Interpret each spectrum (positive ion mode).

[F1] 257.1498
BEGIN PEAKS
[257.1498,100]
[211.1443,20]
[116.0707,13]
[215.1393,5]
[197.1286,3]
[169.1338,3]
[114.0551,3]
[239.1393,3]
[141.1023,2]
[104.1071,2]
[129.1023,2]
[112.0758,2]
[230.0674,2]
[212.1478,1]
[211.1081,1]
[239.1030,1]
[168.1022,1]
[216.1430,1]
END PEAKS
Ion formula C12H21N2O4+; adduct and structure open. Observed at 0.7 min.
Peak assignments: 104.1071 = C5H14NO+ (loss of C7H7NO3); 112.0758 = C6H10NO+ (loss of C6H11NO3); 114.0551 = C5H8NO2+ (loss of C7H13NO2); 116.0707 = C5H10NO2+ (loss of C7H11NO2); 141.1023 = C7H13N2O+ (loss of C5H8O3); 168.1022 = C9H14NO2+ (loss of C3H7NO2); 169.1338 = C9H17N2O+ (loss of C3H4O3); 197.1286 = C10H17N2O2+ (loss of C2H4O2); 211.1081 = C10H15N2O3+ (loss of C2H6O); 211.1443 = C11H19N2O2+ (loss of CH2O2); 215.1393 = C10H19N2O3+ (loss of C2H2O); 239.1393 = C12H19N2O3+ (loss of H2O); 257.1498 = C12H21N2O4+ (precursor)

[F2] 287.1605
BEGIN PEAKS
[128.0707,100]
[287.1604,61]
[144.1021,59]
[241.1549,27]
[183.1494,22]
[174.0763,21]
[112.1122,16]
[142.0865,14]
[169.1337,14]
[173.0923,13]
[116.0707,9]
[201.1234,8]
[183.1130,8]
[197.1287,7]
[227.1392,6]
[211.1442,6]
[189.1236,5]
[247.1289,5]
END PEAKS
C13H23N2O5+; most likely C13H22N2O5 as [M+H]+. No structure assigned. Observed at 0.8 min.
Peak assignments: 112.1122 = C7H14N+ (loss of C6H9NO5); 116.0707 = C5H10NO2+ (loss of C8H13NO3); 128.0707 = C6H10NO2+ (loss of C7H13NO3); 142.0865 = C7H12NO2+ (loss of C6H11NO3); 144.1021 = C7H14NO2+ (loss of C6H9NO3); 169.1337 = C9H17N2O+ (loss of C4H6O4); 173.0923 = C7H13N2O3+ (loss of C6H10O2); 174.0763 = C7H12NO4+ (loss of C6H11NO); 183.1130 = C9H15N2O2+ (loss of C4H8O3); 183.1494 = C10H19N2O+ (loss of C3H4O4); 189.1236 = C8H17N2O3+ (loss of C5H6O2); 197.1287 = C10H17N2O2+ (loss of C3H6O3); 201.1234 = C9H17N2O3+ (loss of C4H6O2); 211.1442 = C11H19N2O2+ (loss of C2H4O3); 227.1392 = C11H19N2O3+ (loss of C2H4O2); 241.1549 = C12H21N2O3+ (loss of CH2O2); 247.1289 = C10H19N2O5+ (loss of C3H4); 287.1604 = C13H23N2O5+ (precursor)

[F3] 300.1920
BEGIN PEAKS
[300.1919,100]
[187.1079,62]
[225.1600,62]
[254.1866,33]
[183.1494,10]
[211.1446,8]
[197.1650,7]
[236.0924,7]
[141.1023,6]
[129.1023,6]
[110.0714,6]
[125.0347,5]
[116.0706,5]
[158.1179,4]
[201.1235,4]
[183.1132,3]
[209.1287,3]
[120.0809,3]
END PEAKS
C14H26N3O4+; most likely C14H25N3O4 as [M+H]+. No structure assigned. Observed at 0.8 min.
Peak assignments: 110.0714 = C5H8N3+ (loss of C9H18O4); 116.0706 = C5H10NO2+ (loss of C9H16N2O2); 125.0347 = C5H5N2O2+ (loss of C9H21NO2); 141.1023 = C7H13N2O+ (loss of C7H13NO3); 158.1179 = C8H16NO2+ (loss of C6H10N2O2); 183.1132 = C9H15N2O2+ (loss of C5H11NO2); 183.1494 = C10H19N2O+ (loss of C4H7NO3); 187.1079 = C8H15N2O3+ (loss of C6H11NO); 197.1650 = C11H21N2O+ (loss of C3H5NO3); 201.1235 = C9H17N2O3+ (loss of C5H9NO); 209.1287 = C11H17N2O2+ (loss of C3H9NO2); 211.1446 = C11H19N2O2+ (loss of C3H7NO2); 225.1600 = C12H21N2O2+ (loss of C2H5NO2); 254.1866 = C13H24N3O2+ (loss of CH2O2); 300.1919 = C14H26N3O4+ (precursor)

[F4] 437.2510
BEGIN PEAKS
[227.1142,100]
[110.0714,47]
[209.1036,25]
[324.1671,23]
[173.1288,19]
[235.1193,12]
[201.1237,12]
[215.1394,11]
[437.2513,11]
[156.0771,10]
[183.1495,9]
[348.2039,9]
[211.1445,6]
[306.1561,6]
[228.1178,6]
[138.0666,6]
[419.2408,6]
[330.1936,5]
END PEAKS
C20H33N6O5+; most likely C20H32N6O5 as [M+H]+. No structure assigned. Observed at 0.8 min.
Peak assignments: 110.0714 = C5H8N3+; 138.0666 = C6H8N3O+; 156.0771 = C6H10N3O2+; 173.1288 = C8H17N2O2+; 183.1495 = C10H19N2O+; 201.1237 = C9H17N2O3+; 209.1036 = C9H13N4O2+; 211.1445 = C11H19N2O2+; 215.1394 = C10H19N2O3+; 227.1142 = C9H15N4O3+; 235.1193 = C11H15N4O2+; 306.1561 = C14H20N5O3+ (loss of C6H13NO2); 324.1671 = C14H22N5O4+ (loss of C6H11NO); 330.1936 = C17H24N5O2+ (loss of C3H9NO3); 348.2039 = C17H26N5O3+ (loss of C3H7NO2); 419.2408 = C20H31N6O4+ (loss of H2O); 437.2513 = C20H33N6O5+ (precursor)

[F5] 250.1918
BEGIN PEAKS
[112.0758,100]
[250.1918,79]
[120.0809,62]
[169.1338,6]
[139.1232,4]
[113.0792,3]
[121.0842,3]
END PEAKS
Ion formula C14H24N3O+; adduct and structure open. Observed at 0.9 min.
Peak assignments: 112.0758 = C6H10NO+ (loss of C8H14N2); 169.1338 = C9H17N2O+ (loss of C5H7N); 250.1918 = C14H24N3O+ (precursor)

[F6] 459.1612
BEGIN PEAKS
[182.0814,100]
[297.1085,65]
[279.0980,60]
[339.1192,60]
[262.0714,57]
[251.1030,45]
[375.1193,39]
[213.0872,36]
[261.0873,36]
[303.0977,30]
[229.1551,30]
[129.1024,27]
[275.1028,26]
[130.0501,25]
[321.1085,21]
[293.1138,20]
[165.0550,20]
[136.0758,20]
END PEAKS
C19H27N2O11+; most likely C19H26N2O11 as [M+H]+. No structure assigned. Class: Carboxylic acids and derivatives. Observed at 0.9 min.
Peak assignments: 130.0501 = C5H8NO3+; 136.0758 = C8H10NO+; 165.0550 = C9H9O3+; 182.0814 = C9H12NO3+; 213.0872 = C9H13N2O4+; 229.1551 = C11H21N2O3+; 251.1030 = C12H15N2O4+; 261.0873 = C13H13N2O4+ (loss of C6H14O7); 262.0714 = C13H12NO5+ (loss of C6H15NO6); 275.1028 = C14H15N2O4+ (loss of C5H12O7); 279.0980 = C13H15N2O5+ (loss of C6H12O6); 293.1138 = C14H17N2O5+ (loss of C5H10O6); 297.1085 = C13H17N2O6+ (loss of C6H10O5); 321.1085 = C15H17N2O6+ (loss of C4H10O5); 339.1192 = C15H19N2O7+ (loss of C4H8O4); 375.1193 = C18H19N2O7+ (loss of CH8O4)

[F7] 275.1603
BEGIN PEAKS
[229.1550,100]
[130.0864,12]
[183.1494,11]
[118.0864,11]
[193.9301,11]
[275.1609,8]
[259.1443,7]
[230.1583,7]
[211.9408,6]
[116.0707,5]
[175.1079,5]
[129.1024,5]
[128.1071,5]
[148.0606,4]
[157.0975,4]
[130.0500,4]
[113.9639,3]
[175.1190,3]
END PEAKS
C12H23N2O5+; most likely C12H22N2O5 as [M+H]+. No structure assigned. Class: Carboxylic acids and derivatives. Observed at 1.0 min.
Peak assignments: 116.0707 = C5H10NO2+ (loss of C7H13NO3); 118.0864 = C5H12NO2+ (loss of C7H11NO3); 128.1071 = C7H14NO+ (loss of C5H9NO4); 130.0864 = C6H12NO2+ (loss of C6H11NO3); 148.0606 = C5H10NO4+ (loss of C7H13NO); 175.1079 = C7H15N2O3+ (loss of C5H8O2); 183.1494 = C10H19N2O+ (loss of C2H4O4); 229.1550 = C11H21N2O3+ (loss of CH2O2); 275.1609 = C12H23N2O5+ (precursor)

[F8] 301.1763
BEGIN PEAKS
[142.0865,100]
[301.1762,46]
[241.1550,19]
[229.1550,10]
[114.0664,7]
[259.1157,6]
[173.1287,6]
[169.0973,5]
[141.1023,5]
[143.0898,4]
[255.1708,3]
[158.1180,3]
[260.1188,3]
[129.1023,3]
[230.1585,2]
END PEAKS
C14H25N2O5+; most likely C14H24N2O5 as [M+H]+. No structure assigned. Class: Carboxylic acids and derivatives. Observed at 1.1 min.
Peak assignments: 141.1023 = C7H13N2O+ (loss of C7H12O4); 142.0865 = C7H12NO2+ (loss of C7H13NO3); 169.0973 = C8H13N2O2+ (loss of C6H12O3); 173.1287 = C8H17N2O2+ (loss of C6H8O3); 229.1550 = C11H21N2O3+ (loss of C3H4O2); 241.1550 = C12H21N2O3+ (loss of C2H4O2); 301.1762 = C14H25N2O5+ (precursor)
Ranked candidates for C14H24N2O5 [M+H]+: CC(C)CC(NC(C)C(=O)N1CCCC1C(=O)O)C(=O)O: 0.13; other: 0.87

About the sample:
Organism or sample type: Rhodococcus sp. OK519
MS platform: Q Exactive
Method: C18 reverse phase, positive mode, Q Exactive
Strain: Rhodococcus sp. OK519
Medium: R2A
Extract: methanol-water (1:1)
Material: culture supernatant
Project: Populus trees 153 microbial isolates
Keywords: Populus tree, Plant-microbiome
Repository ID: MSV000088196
